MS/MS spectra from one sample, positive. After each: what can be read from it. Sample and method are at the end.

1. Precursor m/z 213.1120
over 15%:
93.0700 [C7H9+]; 111.0805 [C7H11O+]; 139.0755 [C8H11O2+ (C3H6O2 lost)]; 213.1120 [precursor]; 121.0649 [C8H9O+ (C3H8O3 lost)]; 103.0390 [C4H7O3+]; 91.0543 [C7H7+]; 95.0492 [C6H7O+]
up to 15%:
97.0648 [C6H9O+]; 79.0544 [C6H7+]; 83.0856 [C6H11+]; 81.0701 [C6H9+]; 149.0961 [C10H13O+ (CH2O2 + H2O lost)]; 107.0857 [C8H11+]; 195.1021 [C11H15O3+ (H2O lost)]; 95.0856 [C7H11+]; 177.0912 [C11H13O2+ (2 H2O lost)]; 135.0804 [C9H11O+ (C2H6O3 lost)]; 125.0598 [C7H9O2+ (C4H8O2 lost)]; 88.0759; 153.0550; 153.0911; 171.1132; 103.0543; 109.0650; 111.0442; 149.0599; 123.0808
Call: Composition C11H17O4+; not identified further. (p = 1.00). Retention time: 198 s.

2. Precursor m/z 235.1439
over 15%:
203.1179 [C12H15N2O+ (CH4O lost)]; 235.1445 [precursor]
up to 15%:
217.1341 [C13H17N2O+ (H2O lost)]; 175.1236 [C11H15N2+ (C2H4O2 lost)]; 146.0838; 188.0943
Call: C13H19N2O2+; most likely C13H18N2O2 as [M+H]+. No structure assigned. (p = 0.74). Retention time: 213 s.

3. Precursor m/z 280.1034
over 15%:
188.0568 [C8H6N5O+ (C3H8O3 lost)]; 280.1030 [precursor]; 220.0829 [C9H10N5O2+ (C2H4O2 lost)]; 136.0618 [C5H6N5+]
up to 15%:
206.0671 [C8H8N5O2+ (C3H6O2 lost)]; 113.0233 [C5H5O3+]; 248.0767; 148.0954; 262.1065; 160.0620 [C7H6N5+]; 147.0918 [C9H11N2+]
Call: C11H14N5O4+; most likely C11H13N5O4 as [M+H]+. No structure assigned. Class: Carboxylic acids and derivatives. (p = 0.97). Retention time: 189 s.
Candidates for C11H13N5O4 [M+H]+, with the chance of each: COC(=O)CC(Nc1ncnc2nc[nH]c12)C(=O)OC (in silico) (0.17); other (0.83)

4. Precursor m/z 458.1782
over 15%:
263.0885 [C10H11N6O3+]; 152.0568 [C5H6N5O+]; 202.0863 [C12H12NO2+]; 179.0704 [C10H11O3+]; 196.0969 [C10H14NO3+]; 440.1669 [C20H22N7O5+ (H2O lost)]; 136.0757 [C8H10NO+]; 137.0598 [C8H9O2+]; 218.0677 [C9H8N5O2+]; 261.1232 [C14H17N2O3+]; 262.1071 [C14H16NO4+]; 246.0622 [C10H8N5O3+]
up to 15%:
84.0445 [C4H6NO+]; 147.0441 [C9H7O2+]; 234.1121 [C13H16NO3+]; 119.0490 [C8H7O+]; 201.1025 [C12H13N2O+]; 236.0773 [C9H10N5O3+]; 190.0722 [C8H8N5O+]; 440.1053; 289.1176; 204.0518; 192.0513; 360.1390
Call: C20H24N7O6+; most likely C20H23N7O6 as [M+H]+. No structure assigned. Class: Carboxylic acids and derivatives. (p = 0.90). Retention time: 196 s.

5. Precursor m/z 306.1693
over 15%:
306.1697 [precursor]
up to 15%:
288.1597 [C17H22NO3+ (H2O lost)]; 274.1441 [C16H20NO3+ (CH4O lost)]; 288.1239; 274.1096; 256.1335 [C16H18NO2+ (CH6O2 lost)]; 96.0807 [C6H10N+]; 288.1960; 246.1115; 228.1030; 228.1390 [C15H18NO+ (C2H6O3 lost)]; 260.1295; 260.2002; 260.1646 [C16H22NO2+ (CH2O2 lost)]; 218.1184 [C13H16NO2+ (C4H8O2 lost)]; 274.0348; 200.1071 [C13H14NO+]; 232.1341 [C14H18NO2+ (C3H6O2 lost)]; 214.0871; 109.0645 [C7H9O+]; 288.0906; 93.0701 [C7H9+]; 278.1404; 246.1494 [C15H20NO2+ (C2H4O2 lost)]; 126.0917 [C7H12NO+]; 84.0809 [C5H10N+]; 192.1379 [C12H18NO+]; 289.1541
Call: Composition C17H24NO4+; not identified further. (p = 1.00). Retention time: 221 s.

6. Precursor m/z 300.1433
over 15%:
236.1282 [C13H18NO3+ (CH2O2 + H2O lost)]; 282.1327 [C14H20NO5+ (H2O lost)]; 218.1178 [C13H16NO2+ (CH6O4 lost)]; 254.1388 [C13H20NO4+ (CH2O2 lost)]; 300.1418 [precursor]; 130.0863 [C6H12NO2+]
up to 15%:
190.1226 [C12H16NO+]; 208.1334 [C12H18NO2+ (C2H4O4 lost)]; 264.1230 [C14H18NO4+ (2 H2O lost)]; 173.0962 [C12H13O+]; 201.0909 [C13H13O2+ (CH9NO4 lost)]; 109.1013 [C8H13+]; 208.0963 [C11H14NO3+ (C3H8O3 lost)]; 147.1169 [C11H15+]; 191.1067 [C12H15O2+]; 145.1009; 159.0802 [C11H11O+]; 135.0806 [C9H11O+]; 140.0708 [C7H10NO2+]; 187.1083; 176.1068 [C11H14NO+]; 219.1019 [C13H15O3+ (CH7NO3 lost)]; 107.0854 [C8H11+]; 200.1068; 163.1119; 94.0653; 110.0601; 265.1071
Call: C14H22NO6+; most likely C14H21NO6 as [M+H]+. No structure assigned. (p = 0.80). Retention time: 199 s.

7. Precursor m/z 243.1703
over 15%:
130.0864 [C6H12NO2+]; 86.0965 [C5H12N+]
up to 15%:
243.1703 [precursor]
Call: C12H23N2O3+; most likely C12H22N2O3 as [M+H]+. No structure assigned. Class: Carboxylic acids and derivatives. (p = 0.94). Retention time: 220 s.

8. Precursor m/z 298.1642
over 15%:
280.1542 [C15H22NO4+ (H2O lost)]; 234.1491 [C14H20NO2+ (CH2O2 + H2O lost)]; 117.0547 [C5H9O3+]; 298.1682 [precursor]; 109.1013 [C8H13+]; 207.1380 [C13H19O2+ (C2H5NO3 lost)]; 280.1183; 224.0917 [C11H14NO4+ (C4H10O lost)]; 147.1166 [C11H15+]; 178.0860 [C10H12NO2+]
up to 15%:
198.0758 [C9H12NO4+]; 248.0912; 252.1232 [C13H18NO4+ (C2H6O lost)]; 119.0855 [C9H11+]; 238.1074 [C12H16NO4+ (C3H8O lost)]; 280.1898; 133.1008 [C10H13+]; 280.0811; 192.1008; 152.0706 [C8H10NO2+]; 262.1445 [C15H20NO3+ (2 H2O lost)]; 103.0753 [C5H11O2+]; 105.0697 [C8H9+]; 81.0701 [C6H9+]; 103.0390 [C4H7O3+]; 93.0701 [C7H9+]; 220.0977 [C12H14NO3+ (C3H10O2 lost)]; 80.0498 [C5H6N+]
Call: C15H24NO5+; most likely C15H23NO5 as [M+H]+. No structure assigned. (p = 0.94). Retention time: 207 s.

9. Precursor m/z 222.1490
over 15%:
222.1490 [precursor]; 150.0915 [C9H12NO+ (C4H8O lost)]; 204.1383 [C13H18NO+ (H2O lost)]
up to 15%:
108.0808 [C7H10N+]; 194.1176 [C11H16NO2+ (C2H4 lost)]; 190.0863; 204.1014; 194.1544 [C12H20NO+ (CO lost)]; 122.0967 [C8H12N+]; 99.0441 [C5H7O2+]; 179.1068 [C11H15O2+ (C2H5N lost)]; 106.0650 [C7H8N+]; 176.1431 [C12H18N+ (CH2O2 lost)]; 162.0910 [C10H12NO+ (C3H8O lost)]; 176.1061 [C11H14NO+ (C2H6O lost)]; 176.0698; 190.1227 [C12H16NO+ (CH4O lost)]; 162.0547; 204.0660; 79.0544 [C6H7+]; 194.0815; 148.0760 [C9H10NO+ (C4H10O lost)]; 162.1279 [C11H16N+ (C2H4O2 lost)]; 80.0496 [C5H6N+]; 205.1223 [C13H17O2+ (NH3 lost)]; 110.0963 [C7H12N+]; 161.0962 [C11H13O+ (C2H7NO lost)]; 94.0647 [C6H8N+]
Call: Composition C13H20NO2+; not identified further. (p = 1.00). Retention time: 214 s.

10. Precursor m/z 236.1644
over 15%:
236.1646 [precursor]; 218.1541 [C14H20NO+ (H2O lost)]
up to 15%:
105.0700 [C8H9+]; 218.1198; 204.1018; 190.1228 [C12H16NO+ (C2H6O lost)]; 114.0914 [C6H12NO+]; 176.1066 [C11H14NO+ (C3H8O lost)]; 152.1069 [C9H14NO+ (C5H8O lost)]; 190.0866; 218.0817; 119.0858 [C9H11+]; 95.0855 [C7H11+]; 96.0806 [C6H10N+]; 140.1068 [C8H14NO+ (C6H8O lost)]; 194.1544 [C12H20NO+ (C2H2O lost)]; 176.1436 [C12H18N+ (C2H4O2 lost)]
Call: Composition C14H22NO2+; not identified further. (p = 1.00). Retention time: 225 s.

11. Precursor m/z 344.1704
over 15%:
178.0710 [C6H12NO5+]; 93.0699 [C7H9+]; 100.0393; 146.0448; 121.1012 [C9H13+]; 132.0655 [C5H10NO3+]
up to 15%:
75.0443 [C3H7O2+]; 111.0805 [C7H11O+]; 82.0289; 91.0542 [C7H7+]; 326.1595; 270.1705; 160.0606 [C6H10NO4+]; 149.0965 [C10H13O+]; 95.0494 [C6H7O+]
Call: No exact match. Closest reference: a known compound, CC(=CCNC(CCC(=O)O)C(=O)O)CCC=C(C)C(=O)O ([M+H]+ 314.1598), shifted by +30.0106 (+CH2O). That gives C16H25NO7 ([M+H]+). The scaffold is a hypothesis. Retention time: 230 s.

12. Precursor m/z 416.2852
over 15%:
89.0598 [C4H9O2+]; 133.0859 [C6H13O3+]; 371.2282 [C16H35O9+ (C2H7N lost)]; 177.1123 [C8H17O4+]
up to 15%:
86.0966; 381.1149; 335.1119; 363.1447; 283.1751 [C12H27O7+]; 317.1022; 363.1063; 353.1241; 327.2024 [C14H31O8+ (C4H11NO lost)]; 317.1387; 245.1166
Call: C18H42NO9+; most likely C18H38O9 as [M+NH4]+. No structure assigned. Class: Organooxygen compounds. (p = 0.95). Retention time: 210 s.

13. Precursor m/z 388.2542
over 15%:
89.0597 [C4H9O2+ from *CCOCCO]; 133.0859 [C6H13O3+ from *CCOCCOCCO]; 371.2278 [C16H35O9+ (NH3 lost)]; 177.1122 [C8H17O4+ from *CCOCCOCCOCCO]
up to 15%:
87.0440; 283.1751
Call: [M+NH4]+ of C16H34O9: Octaethylene glycol, OCCOCCOCCOCCOCCOCCOCCOCCO. Class: Organooxygen compounds. (p = 0.91). Retention time: 210 s.
Candidates for C16H34O9 [M+NH4]+, with the chance of each: Octaethylene glycol, OCCOCCOCCOCCOCCOCCOCCOCCO (0.91); other (0.09)

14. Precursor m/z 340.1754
over 15%:
340.1766 [precursor]; 88.0393 [C3H6NO2+]; 203.1065 [C13H15O2+]; 175.1117 [C12H15O+]; 322.1300; 280.1543 [C15H22NO4+ (C2H4O2 lost)]
up to 15%:
322.1655 [C17H24NO5+ (H2O lost)]; 80.0497 [C5H6N+]; 202.1221 [C13H16NO+]; 294.1341 [C15H20NO5+ (C2H6O lost)]; 95.0855 [C7H11+]; 140.0705 [C7H10NO2+]; 235.1322 [C14H19O3+]; 262.1077 [C14H16NO4+ (C3H10O2 lost)]; 179.1064 [C11H15O2+]; 87.0441 [C4H7O2+]; 308.1135; 207.1378 [C13H19O2+]; 322.2466; 322.0918; 290.1023; 304.1202; 262.1440 [C15H20NO3+ (C2H6O3 lost)]; 248.1280 [C14H18NO3+ (C3H8O3 lost)]; 133.1014 [C10H13+]; 276.1248; 230.1183 [C14H16NO2+]; 161.0963 [C11H13O+]
Call: C17H26NO6+; most likely C17H25NO6 as [M+H]+. No structure assigned. (p = 0.85). Retention time: 232 s.

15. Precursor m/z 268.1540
over 15%:
268.1545 [precursor]
up to 15%:
222.1492 [C13H20NO2+ (CH2O2 lost)]; 204.1386 [C13H18NO+ (CH2O2 + H2O lost)]; 250.1436 [C14H20NO3+ (H2O lost)]; 87.0442 [C4H7O2+]; 175.1114 [C12H15O+ (C2H7NO3 lost)]; 145.1012; 203.1067 [C13H15O2+ (CH7NO2 lost)]; 187.1119 [C13H15O+ (CH7NO3 lost)]; 250.1069; 193.1223 [C12H17O2+ (C2H5NO2 lost)]; 159.1168 [C12H15+]; 119.0856 [C9H11+]; 232.1328 [C14H18NO2+ (2 H2O lost)]; 154.0866 [C8H12NO2+]; 205.1228 [C13H17O2+ (CH5NO2 lost)]; 95.0856 [C7H11+]; 121.1011 [C9H13+]; 93.0700 [C7H9+]; 147.1170 [C11H15+]; 133.1010 [C10H13+]; 105.0699 [C8H9+]; 157.1012; 208.1331 [C12H18NO2+ (C2H4O2 lost)]; 159.0807 [C11H11O+]; 128.0706 [C6H10NO2+]; 176.1068 [C11H14NO+ (C3H8O3 lost)]; 131.0857 [C10H11+]
Call: Composition C14H22NO4+; not identified further. (p = 0.99). Retention time: 208 s.

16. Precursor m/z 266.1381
over 15%:
266.1388 [precursor]; 220.1334 [C13H18NO2+ (CH2O2 lost)]; 248.1280 [C14H18NO3+ (H2O lost)]; 193.1224 [C12H17O2+ (C2H3NO2 lost)]; 133.1011 [C10H13+]; 80.0496 [C5H6N+]; 95.0856 [C7H11+]
up to 15%:
202.1225 [C13H16NO+ (CH2O2 + H2O lost)]; 191.1068 [C12H15O2+ (C2H5NO2 lost)]; 152.0707 [C8H10NO2+]; 126.0550 [C6H8NO2+]; 119.0856 [C9H11+]; 174.1278 [C12H16N+ (C2H4O4 lost)]; 145.1011; 192.1012 [C11H14NO2+ (C3H6O2 lost)]; 175.1118 [C12H15O+ (C2H5NO3 lost)]; 163.0755 [C10H11O2+]; 147.1169 [C11H15+]; 206.1175; 248.0894; 105.0700 [C8H9+]; 157.1012; 94.0651 [C6H8N+]; 234.1123; 131.0852 [C10H11+]; 177.0908 [C11H13O2+ (C3H7NO2 lost)]; 203.1069 [C13H15O2+ (CH5NO2 lost)]; 230.1174 [C14H16NO2+ (2 H2O lost)]
Call: Level 3: related to the [M+H]+ ion of 3-Pyrrolidineacetic acid, 2-carboxy-4-[(1Z,3E,5R)-5-carboxy-1-methyl-1,3-hexadien-1-yl]-, (2S,3S,4S)-, CC(=CC=CC(C)C(=O)O)C1CNC(C(=O)O)C1CC(=O)O, with -CH2O2 (-46.0055 Da). Ion C14H20NO4+, neutral C14H19NO4. The scaffold is a hypothesis. Retention time: 197 s.

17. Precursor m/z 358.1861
over 15%:
340.1758 [C17H26NO6+ (H2O lost)]; 280.1540 [C15H22NO4+ (C2H6O3 lost)]; 202.1226; 262.1436 [C15H20NO3+ (C2H8O4 lost)]; 358.1866 [precursor]; 228.1230 [C11H18NO4+]
up to 15%:
88.0394 [C3H6NO2+]; 248.1280 [C14H18NO3+]; 206.1176 [C12H16NO2+]; 230.1176 [C14H16NO2+]; 220.1335 [C13H18NO2+]; 322.1647 [C17H24NO5+ (2 H2O lost)]; 181.1097; 174.1277 [C12H16N+]; 290.1381 [C16H20NO4+ (CH8O3 lost)]; 80.0497 [C5H6N+]; 166.0863 [C9H12NO2+]; 108.0807 [C7H10N+]; 308.1486 [C16H22NO5+ (CH6O2 lost)]; 234.1486 [C14H20NO2+]; 185.0963 [C13H13O+]; 175.1118 [C12H15O+]; 184.0605 [C8H10NO4+]; 146.0965 [C10H12N+]; 203.1065; 140.0706; 95.0491; 168.1019
Call: Ion formula probably C17H28NO7+. (p = 0.82). Retention time: 211 s.

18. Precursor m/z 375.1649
over 15%:
93.0699 [C7H9+]; 213.1123 [C11H17O4+]; 139.0754 [C8H11O2+]; 111.0805 [C7H11O+]
up to 15%:
95.0856 [C7H11+]; 85.0285 [C4H5O2+]; 91.0390 [C3H7O3+]; 97.0284 [C5H5O2+]; 91.0541 [C7H7+]; 127.0391 [C6H7O3+]; 119.0341 [C4H7O4+]; 357.1403; 157.0859; 121.0647 [C8H9O+]; 95.0491 [C6H7O+]; 81.0336 [C5H5O+]; 109.0285 [C6H5O2+]; 86.0965; 99.0442; 145.0496
Call: Ion formula probably C17H27O9+. (p = 0.79). Retention time: 192 s.

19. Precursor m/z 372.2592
over 15%:
89.0598 [C4H9O2+]; 133.0860 [C6H13O3+]; 327.2013 [C14H31O8+ (C2H7N lost)]; 177.1122 [C8H17O4+]; 337.1281; 86.0964
up to 15%:
259.1291; 291.1222; 336.1115; 308.1145; 319.1163; 221.1378; 273.1118; 354.1159; 337.0916; 262.1086; 201.0908; 193.0862; 309.0968; 309.1328; 355.1382; 173.0956; 116.0701; 84.0808; 87.0445; 280.1196; 283.1767; 239.1492
Call: C16H38NO8+; most likely C16H34O8 as [M+NH4]+. No structure assigned. Class: Organooxygen compounds. (p = 0.93). Retention time: 196 s.
Candidates for C16H34O8 [M+NH4]+, with the chance of each: CCOCCOCCOCCOCCOCCOCCOCCO (0.20); other (0.80)

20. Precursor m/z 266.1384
over 15%:
266.1393 [precursor]; 248.1276 [C14H18NO3+ (H2O lost)]; 202.1226 [C13H16NO+ (CH2O2 + H2O lost)]; 234.1121 [C13H16NO3+ (CH4O lost)]; 220.1332 [C13H18NO2+ (CH2O2 lost)]; 80.0495 [C5H6N+]
up to 15%:
152.0709 [C8H10NO2+]; 95.0855 [C7H11+]; 206.1178 [C12H16NO2+ (C2H4O2 lost)]; 86.0965 [C5H12N+]; 248.0909; 145.1013; 174.1276 [C12H16N+ (C2H4O4 lost)]; 119.0859 [C9H11+]; 230.1169 [C14H16NO2+ (2 H2O lost)]; 108.0809 [C7H10N+]; 248.1653; 191.1080; 126.0546 [C6H8NO2+]; 203.1070 [C13H15O2+ (CH5NO2 lost)]; 133.1013 [C10H13+]; 220.0975 [C12H14NO3+ (C2H6O lost)]; 234.0754; 84.0810 [C5H10N+]; 192.1017 [C11H14NO2+ (C3H6O2 lost)]; 160.0759 [C10H10NO+]; 94.0652 [C6H8N+]; 193.1224 [C12H17O2+ (C2H3NO2 lost)]
Call: Composition C14H20NO4+; not identified further. (p = 0.99). Retention time: 217 s.

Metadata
Source given for the study: environmental samples
Acquired on: Q Exactive
Preparation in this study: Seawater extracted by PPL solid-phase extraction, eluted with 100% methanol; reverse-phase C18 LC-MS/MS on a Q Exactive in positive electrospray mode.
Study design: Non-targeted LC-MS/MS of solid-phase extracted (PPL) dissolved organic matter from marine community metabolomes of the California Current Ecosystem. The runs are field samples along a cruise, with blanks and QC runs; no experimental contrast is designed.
Sample: latitude and longitude as deposited: 34.85 N, 121.55 W; material: seawater dissolved organic matter; method: C18 reverse phase, positive ESI, Q Exactive; extract: PPL solid-phase extraction, methanol elution
Title: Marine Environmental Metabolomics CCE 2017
